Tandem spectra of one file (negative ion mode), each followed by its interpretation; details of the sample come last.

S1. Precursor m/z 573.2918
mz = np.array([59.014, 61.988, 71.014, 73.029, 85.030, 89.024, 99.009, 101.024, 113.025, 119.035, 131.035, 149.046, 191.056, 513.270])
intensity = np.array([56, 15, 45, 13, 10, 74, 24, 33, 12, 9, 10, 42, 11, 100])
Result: The ion is C28H45O12-. Collision energy 27.5.

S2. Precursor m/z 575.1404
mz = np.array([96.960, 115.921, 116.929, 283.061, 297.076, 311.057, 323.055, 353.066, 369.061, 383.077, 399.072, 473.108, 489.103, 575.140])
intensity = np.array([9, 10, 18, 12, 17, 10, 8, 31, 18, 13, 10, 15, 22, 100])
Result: C27H27O14-; most likely C27H28O14 as [M-H]-. No structure assigned. Collision energy 27.5.
Ranked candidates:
- 0.08 CC1OC(c2c(O)c(C3OC(CO)C(O)C(O)C3O)c3oc(-c4ccc(O)cc4)cc(=O)c3c2O)C(O)C(O)C1=O as [M-H]- (in silico)
- 0.03 Vicenin 2, O=c1cc(-c2ccc(O)cc2)oc2c(C3OC(CO)C(O)C(O)C3O)c(O)c(C3OC(CO)C(O)C(O)C3O)c(O)c12 as [M-H-H2O]-
- 0.89 other

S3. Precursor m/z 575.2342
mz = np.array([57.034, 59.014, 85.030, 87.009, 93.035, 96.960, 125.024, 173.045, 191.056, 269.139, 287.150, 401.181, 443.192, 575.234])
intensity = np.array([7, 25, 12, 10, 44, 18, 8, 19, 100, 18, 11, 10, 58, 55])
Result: Assigned ions: 443.192 C21H31O10-, 191.056 C7H11O6-, 93.035 C6H5O-. The ion is C26H39O14-. Collision energy 27.5.

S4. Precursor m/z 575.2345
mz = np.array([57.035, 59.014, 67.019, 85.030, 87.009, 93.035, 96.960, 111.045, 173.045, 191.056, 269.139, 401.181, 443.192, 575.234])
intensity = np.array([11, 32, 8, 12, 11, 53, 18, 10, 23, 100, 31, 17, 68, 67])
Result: Main product ions: 443.192 C21H31O10-, 269.139 C14H21O5-, 191.056 C7H11O6-, 173.045 C7H9O5-, 93.035 C6H5O-, 59.014 C2H3O2-. The ion is C26H39O14-. Collision energy 27.5.

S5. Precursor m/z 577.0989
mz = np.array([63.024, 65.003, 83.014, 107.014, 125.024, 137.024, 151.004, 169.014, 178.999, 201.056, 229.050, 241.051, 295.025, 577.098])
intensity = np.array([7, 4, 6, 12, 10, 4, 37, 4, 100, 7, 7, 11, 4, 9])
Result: C29H21O13-; most likely C29H22O13 as [M-H]-. No structure assigned. Collision energy 27.5.

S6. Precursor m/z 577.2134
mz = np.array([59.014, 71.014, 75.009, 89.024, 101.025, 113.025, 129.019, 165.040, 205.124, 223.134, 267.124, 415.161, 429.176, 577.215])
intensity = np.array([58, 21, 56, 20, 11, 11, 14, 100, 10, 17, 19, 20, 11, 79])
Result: C25H37O15-; most likely C25H38O15 as [M-H]-. No structure assigned. Collision energy 27.5.

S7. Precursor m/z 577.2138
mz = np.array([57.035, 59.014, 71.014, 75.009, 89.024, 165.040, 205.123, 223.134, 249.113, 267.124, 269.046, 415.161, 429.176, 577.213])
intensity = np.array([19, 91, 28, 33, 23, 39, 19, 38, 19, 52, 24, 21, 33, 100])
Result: The ion is C25H37O15-. Collision energy 27.5.

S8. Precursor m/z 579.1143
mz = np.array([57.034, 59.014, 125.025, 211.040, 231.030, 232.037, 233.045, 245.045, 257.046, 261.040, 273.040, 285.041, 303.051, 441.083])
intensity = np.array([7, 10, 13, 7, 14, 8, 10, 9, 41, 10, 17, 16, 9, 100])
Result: C29H23O13-; most likely C29H24O13 as [M-H]-. No structure assigned. Collision energy 27.5.
Ranked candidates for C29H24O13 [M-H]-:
- 0.13 O=C1C(O)=CC2(C3Oc4cc(O)cc(O)c4CC3O)Oc3c(O)c(O)cc(C4Oc5cc(O)cc(O)c5CC4O)c3C12
- 0.03 O=c1cc(C2Oc3cc(O)cc(O)c3CC2O)cc2c(C3Oc4cc(O)cc(O)c4CC3O)c(O)c(O)c(O)c2c1O
- 0.84 other

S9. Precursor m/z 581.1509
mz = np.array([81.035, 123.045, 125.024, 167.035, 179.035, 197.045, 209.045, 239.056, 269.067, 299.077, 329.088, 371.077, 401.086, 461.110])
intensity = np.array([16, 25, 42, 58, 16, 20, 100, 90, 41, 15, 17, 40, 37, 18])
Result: Fragment formulas: 239.056 C11H11O6-, 209.045 C10H9O5-, 167.035 C8H7O4-. C26H30O15, [M-H]-: C1(c2c(O)cc(OC3OC(CO)C(O)C(O)C3O)c3c2OC(c2ccc(O)c(O)c2)CC3=O)OCC(O)C(O)C1O or an isomer (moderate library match). Collision energy 27.5.

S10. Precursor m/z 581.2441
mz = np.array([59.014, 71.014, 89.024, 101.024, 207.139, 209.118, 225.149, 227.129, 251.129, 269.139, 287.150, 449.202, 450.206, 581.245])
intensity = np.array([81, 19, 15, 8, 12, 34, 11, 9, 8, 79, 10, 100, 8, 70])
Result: C25H41O15-; most likely C25H42O15 as [M-H]-. No structure assigned. Collision energy 27.5.

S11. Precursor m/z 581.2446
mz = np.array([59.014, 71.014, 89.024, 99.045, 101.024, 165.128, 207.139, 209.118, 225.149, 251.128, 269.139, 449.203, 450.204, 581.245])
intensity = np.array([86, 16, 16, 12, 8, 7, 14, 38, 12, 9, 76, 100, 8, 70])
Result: Fragments: 449.203 C20H33O11-, 269.139 C14H21O5-, 209.118 C12H17O3-, 59.014 C2H3O2-. C25H41O15-; most likely C25H42O15 as [M-H]-. No structure assigned. Collision energy 27.5.

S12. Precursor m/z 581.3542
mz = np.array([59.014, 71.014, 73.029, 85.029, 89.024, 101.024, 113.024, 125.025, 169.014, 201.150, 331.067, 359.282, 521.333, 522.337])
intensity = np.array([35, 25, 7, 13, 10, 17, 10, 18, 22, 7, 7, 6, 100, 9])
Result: Tentative composition C28H53O12-. Collision energy 27.5.

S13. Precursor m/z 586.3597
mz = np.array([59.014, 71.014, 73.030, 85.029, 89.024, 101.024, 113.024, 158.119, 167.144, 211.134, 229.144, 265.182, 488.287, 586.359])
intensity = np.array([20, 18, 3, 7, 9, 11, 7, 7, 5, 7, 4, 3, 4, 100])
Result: The ion is C30H52NO10-. Collision energy 27.5.

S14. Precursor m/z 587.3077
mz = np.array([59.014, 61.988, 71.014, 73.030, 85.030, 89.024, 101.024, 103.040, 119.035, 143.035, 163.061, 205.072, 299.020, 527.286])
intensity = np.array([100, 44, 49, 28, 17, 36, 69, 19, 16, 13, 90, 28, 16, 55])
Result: The ion is C29H47O12-. Collision energy 27.5.

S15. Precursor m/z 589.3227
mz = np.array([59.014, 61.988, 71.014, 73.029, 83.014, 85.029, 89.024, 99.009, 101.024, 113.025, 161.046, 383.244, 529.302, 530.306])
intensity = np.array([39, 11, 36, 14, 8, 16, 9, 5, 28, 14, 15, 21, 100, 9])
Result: The ion is C29H49O12-. Collision energy 27.5.

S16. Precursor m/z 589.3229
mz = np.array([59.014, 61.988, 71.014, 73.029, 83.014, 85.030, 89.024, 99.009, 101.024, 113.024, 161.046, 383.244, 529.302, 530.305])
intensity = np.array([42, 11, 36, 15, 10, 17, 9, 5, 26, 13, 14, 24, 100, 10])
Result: The ion is C29H49O12-. Collision energy 27.5.

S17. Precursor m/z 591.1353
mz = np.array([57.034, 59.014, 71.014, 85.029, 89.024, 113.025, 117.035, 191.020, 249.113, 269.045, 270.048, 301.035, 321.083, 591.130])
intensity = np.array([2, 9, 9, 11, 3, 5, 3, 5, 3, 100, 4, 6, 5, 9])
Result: Peaks explained: 269.045 C15H9O5-, 85.029 C4H5O2-. C27H27O15-; most likely C27H28O15 as [M-H]-. No structure assigned. Collision energy 27.5.
Ranked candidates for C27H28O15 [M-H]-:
- 0.10 Apigenin 7-[rhamnosyl-(1->2)-galacturonide], CC1OC(OC2C(Oc3cc(O)c4c(=O)cc(-c5ccc(O)cc5)oc4c3)OC(C(=O)O)C(O)C2O)C(O)C(O)C1O
- 0.05 CC1OC(Oc2cc(O)c3c(=O)cc(-c4ccc(O)cc4)oc3c2)C(OC2OC(C(=O)O)C(O)C(O)C2O)C(O)C1O (in silico)
- 0.85 other

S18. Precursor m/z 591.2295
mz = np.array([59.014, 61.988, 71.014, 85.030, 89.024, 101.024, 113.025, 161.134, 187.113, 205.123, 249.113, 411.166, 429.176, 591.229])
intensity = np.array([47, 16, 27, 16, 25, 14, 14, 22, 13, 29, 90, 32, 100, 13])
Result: The ion is C26H39O15-. Collision energy 27.5.

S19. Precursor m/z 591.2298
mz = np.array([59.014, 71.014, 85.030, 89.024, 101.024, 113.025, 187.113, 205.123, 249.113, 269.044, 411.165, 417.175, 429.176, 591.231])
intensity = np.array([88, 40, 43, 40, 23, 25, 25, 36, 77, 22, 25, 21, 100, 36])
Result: C26H39O15-; most likely C26H40O15 as [M-H]-. No structure assigned. Collision energy 27.5.

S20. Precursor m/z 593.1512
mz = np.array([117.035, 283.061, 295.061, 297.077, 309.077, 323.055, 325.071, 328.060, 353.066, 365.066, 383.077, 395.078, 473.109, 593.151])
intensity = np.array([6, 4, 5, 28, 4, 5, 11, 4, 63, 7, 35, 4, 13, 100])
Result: Main product ions: 473.109 C23H21O11-, 383.077 C20H15O8-, 353.066 C19H13O7-, 297.077 C17H13O5-. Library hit: Vicenin 2; C27H30O15; [M-H]-; O=c1cc(-c2ccc(O)cc2)oc2c(C3OC(CO)C(O)C(O)C3O)c(O)c(C3OC(CO)C(O)C(O)C3O)c(O)c12. Collision energy 27.5.

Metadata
Source given for the study: Biancaea decapetala
Acquired on: Q Exactive
Title: Reference metabolome of Biancaea decapetala, several tissues, redundant spectra removed
